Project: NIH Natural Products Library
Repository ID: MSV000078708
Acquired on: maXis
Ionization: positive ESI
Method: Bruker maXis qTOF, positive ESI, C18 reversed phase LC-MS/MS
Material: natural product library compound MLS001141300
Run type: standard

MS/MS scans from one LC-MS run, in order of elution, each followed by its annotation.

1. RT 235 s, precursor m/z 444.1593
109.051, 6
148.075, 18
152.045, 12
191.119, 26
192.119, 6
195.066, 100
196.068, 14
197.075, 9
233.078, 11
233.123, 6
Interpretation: Likely formula C22H25N3O5S ([M+H]+, ion C22H26N3O5S+).
Assigned peaks: 197.075: C9H13N2OS+; 195.066: C10H11O4+; 191.119: C11H15N2O+; 152.045: C6H6N3O2+; 148.075: C9H10NO+; 109.051: C3H9O4+
Chance of each structure for C22H25N3O5S [M+H]+: COc1cc(C(=O)NC(=S)N2CC3CC(C2)c2cccc(=O)n2C3)cc(OC)c1OC, p=23%; none of these, p=77%

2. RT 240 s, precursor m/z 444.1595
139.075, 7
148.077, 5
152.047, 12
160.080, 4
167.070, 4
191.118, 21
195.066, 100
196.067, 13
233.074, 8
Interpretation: Level 2: C22H25N3O5S | [M+H]+ | COc1cc(C(=O)NC(=S)N2CC3CC(C2)c2cccc(=O)n2C3)cc(OC)c1OC. Compound class: Alkaloids and derivatives > Lupin alkaloids.
Assigned peaks: 233.074: C12H13N2OS+ (*C(=S)N1CC2CC(C1)c1cccc(=O)n1C2); 195.066: C10H11O4+ (*C(=O)c1cc(OC)c(OC)c(OC)c1); 191.118: C11H15N2O+ (*N1CC2CC(C1)c1cccc(=O)n1C2); 167.070: C9H11O3+ (*c1cc(OC)c(OC)c(OC)c1); 160.080: C7H14NOS+; 152.047: C6H6N3O2+; 148.077: C9H10NO+; 139.075: C8H11O2+

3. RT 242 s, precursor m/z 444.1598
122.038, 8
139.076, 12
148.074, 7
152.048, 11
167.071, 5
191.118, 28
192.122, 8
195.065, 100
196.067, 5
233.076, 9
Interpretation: C22H25N3O5S, [M+H]+, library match (level 2). SMILES COc1cc(C(=O)NC(=S)N2CC3CC(C2)c2cccc(=O)n2C3)cc(OC)c1OC. (Alkaloids and derivatives / Lupin alkaloids).
Assigned peaks: 233.076: C12H13N2OS+ (*C(=S)N1CC2CC(C1)c1cccc(=O)n1C2); 195.065: C10H11O4+ (*C(=O)c1cc(OC)c(OC)c(OC)c1); 191.118: C11H15N2O+ (*N1CC2CC(C1)c1cccc(=O)n1C2); 167.071: C9H11O3+ (*c1cc(OC)c(OC)c(OC)c1); 148.074: C9H10NO+; 139.076: C8H11O2+

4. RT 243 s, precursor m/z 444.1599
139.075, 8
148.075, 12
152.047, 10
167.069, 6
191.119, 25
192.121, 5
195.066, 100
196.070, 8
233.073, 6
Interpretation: Level 2: C22H25N3O5S | [M+H]+ | COc1cc(C(=O)NC(=S)N2CC3CC(C2)c2cccc(=O)n2C3)cc(OC)c1OC. Compound class: Alkaloids and derivatives / Lupin alkaloids.
Assigned peaks: 195.066: C10H11O4+ (*C(=O)c1cc(OC)c(OC)c(OC)c1); 191.119: C11H15N2O+ (*N1CC2CC(C1)c1cccc(=O)n1C2); 148.075: C9H10NO+; 139.075: C8H11O2+

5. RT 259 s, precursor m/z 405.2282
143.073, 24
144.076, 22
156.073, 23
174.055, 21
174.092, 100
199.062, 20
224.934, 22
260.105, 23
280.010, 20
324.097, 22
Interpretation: Composition C24H29N4O2+; not identified further. Another ion of the same compound would help confirm this.
Assigned peaks: 260.105: C18H14NO+; 199.062: C10H7N4O+; 174.092: C11H12NO+; 174.055: C10H8NO2+; 144.076: C5H10N3O2+

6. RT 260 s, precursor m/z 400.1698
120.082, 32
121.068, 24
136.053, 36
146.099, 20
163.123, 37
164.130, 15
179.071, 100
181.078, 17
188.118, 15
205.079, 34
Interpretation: Ion formula probably C21H26N3O3S+.
Assigned peaks: 188.118: C11H14N3+; 179.071: C10H11O3+; 163.123: C10H15N2+; 146.099: C7H16NS+; 136.053: C3H10N3OS+; 121.068: C5H13OS+; 120.082: C8H10N+

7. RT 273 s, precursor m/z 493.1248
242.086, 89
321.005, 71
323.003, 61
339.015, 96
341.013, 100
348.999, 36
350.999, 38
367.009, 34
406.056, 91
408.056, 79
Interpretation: C25H25BrN4O2, [M+H]+, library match (level 2). SMILES O=C(NCCCN1CCOCC1)c1cc2c([nH]c3ccccc32)c(-c2cccc(Br)c2)n1 Regioisomers cannot be ruled out by MS2. Compound class: Alkaloids and derivatives > Harmala alkaloids.
Assigned peaks: 408.056: C22H19BrNO2+ (loss of C3H7N3); 406.056: C21H17BrN3O+ (*CCCNC(=O)c1cc2c([nH]c3ccccc32)c(-c2cccc(Br)c2)n1); 350.999: C19H12BrO2+; 348.999: C18H10BrN2O+ (*C(=O)c1cc2c([nH]c3ccccc32)c(-c2cccc(Br)c2)n1); 339.015: C17H12BrN2O+; 321.005: C17H10BrN2+ (*c1cc2c([nH]c3ccccc32)c(-c2cccc(Br)c2)n1)

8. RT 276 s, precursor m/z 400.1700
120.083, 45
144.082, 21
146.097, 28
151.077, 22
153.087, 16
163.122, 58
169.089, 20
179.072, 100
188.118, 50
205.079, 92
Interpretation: Level 3: related to the [M+H]+ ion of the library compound, COc1ccc(C(=O)NC(=S)N2CCCCC2c2cccnc2)cc1OC, with +CH2 (+14.0157 Da). Likely C21H25N3O3S, observed as [M+H]+. Likely change: one more CH2 (methylated form or homolog). The link is tentative.
Assigned peaks: 205.079: C11H13N2S+; 188.118: C11H14N3+; 179.072: C10H11O3+; 163.122: C10H15N2+; 151.077: C9H11O2+; 146.097: C10H12N+; 144.082: C10H10N+; 120.083: C5H14NS+

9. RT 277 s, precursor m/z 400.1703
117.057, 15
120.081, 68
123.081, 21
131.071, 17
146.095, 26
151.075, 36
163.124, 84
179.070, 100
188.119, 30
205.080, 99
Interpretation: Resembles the [M+H]+ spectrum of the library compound (COc1ccc(C(=O)NC(=S)N2CCCCC2c2cccnc2)cc1OC, m/z 386.1533); the precursor differs by +CH2. Ion C21H26N3O3S+, neutral C21H25N3O3S. Most simply one more CH2 (methylated form or homolog), position undetermined. The scaffold is a hypothesis.
Assigned peaks: 205.080: C11H13N2S+; 188.119: C11H14N3+; 179.070: C10H11O3+; 163.124: C10H15N2+; 151.075: C9H11O2+; 146.095: C10H12N+; 131.071: C6H11O3+; 123.081: C8H11O+; 120.081: C8H10N+

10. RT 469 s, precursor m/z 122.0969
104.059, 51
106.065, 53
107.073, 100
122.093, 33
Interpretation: Likely formula C8H11N ([M+H]+, ion C8H12N+).
Assigned peaks: 106.065: C7H8N+ (loss of CH4)
Chance of each structure for C8H11N [M+H]+: N,N-Dimethylaniline, CN(C)c1ccccc1, p=8%; 3,5-Xylidine, Cc1cc(C)cc(N)c1, p=8%; 2,4-Dimethylaniline, Cc1ccc(N)c(C)c1, p=8%; 2,4,6-Trimethylpyridine, Cc1cc(C)nc(C)c1, p=7%; none of these, p=69%

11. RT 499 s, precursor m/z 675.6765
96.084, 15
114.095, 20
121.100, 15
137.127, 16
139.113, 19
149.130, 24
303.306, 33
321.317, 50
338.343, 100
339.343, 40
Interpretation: Composition C44H87N2O2+; not identified further.
Assigned peaks: 338.343: C22H44NO+; 321.317: C22H41O+; 303.306: C22H39+; 149.130: C6H17N2O2+; 139.113: C9H15O+; 121.100: C9H13+

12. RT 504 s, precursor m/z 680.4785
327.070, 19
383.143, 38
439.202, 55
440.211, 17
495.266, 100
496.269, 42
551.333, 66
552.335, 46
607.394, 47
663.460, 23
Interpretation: Composition C42H67NO4P+; not identified further. Another ion of the same compound would help confirm this.
Assigned peaks: 663.460: C42H64O4P+ (loss of NH3); 607.394: C38H56O4P+ (loss of C4H11N); 551.333: C34H48O4P+; 495.266: C30H40O4P+; 439.202: C26H32O4P+; 383.143: C22H24O4P+

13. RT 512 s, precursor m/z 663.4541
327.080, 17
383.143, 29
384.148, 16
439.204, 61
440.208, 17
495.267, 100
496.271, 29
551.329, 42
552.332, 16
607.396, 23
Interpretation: C42H63O4P, [M+H]+: Tris(2,4-di-tert-butylphenyl)phosphate or an isomer (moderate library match). CC(C)(C)c1ccc(OP(=O)(Oc2ccc(C(C)(C)C)cc2C(C)(C)C)Oc2ccc(C(C)(C)C)cc2C(C)(C)C)c(C(C)(C)C)c1. (Organic acids and derivatives / Organic phosphoric acids and derivatives).
Assigned peaks: 607.396: C38H56O4P+ (loss of C4H8); 551.329: C34H48O4P+; 495.267: C30H40O4P+; 439.204: C26H32O4P+; 383.143: C22H24O4P+

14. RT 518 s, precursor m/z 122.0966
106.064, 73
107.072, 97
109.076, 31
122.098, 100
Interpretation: Likely formula C8H11N ([M+H]+, ion C8H12N+).
Assigned peaks: 122.098: C8H12N+ (precursor); 106.064: C7H8N+ (loss of CH4)
Chance of each structure for C8H11N [M+H]+: N,N-Dimethylaniline, CN(C)c1ccccc1, p=37%; 3,5-Xylidine, Cc1cc(C)cc(N)c1, p=14%; 3,4-Dimethylaniline, Cc1ccc(N)cc1C, p=12%; 2,4,6-Trimethylpyridine, Cc1cc(C)nc(C)c1, p=10%; none of these, p=27%
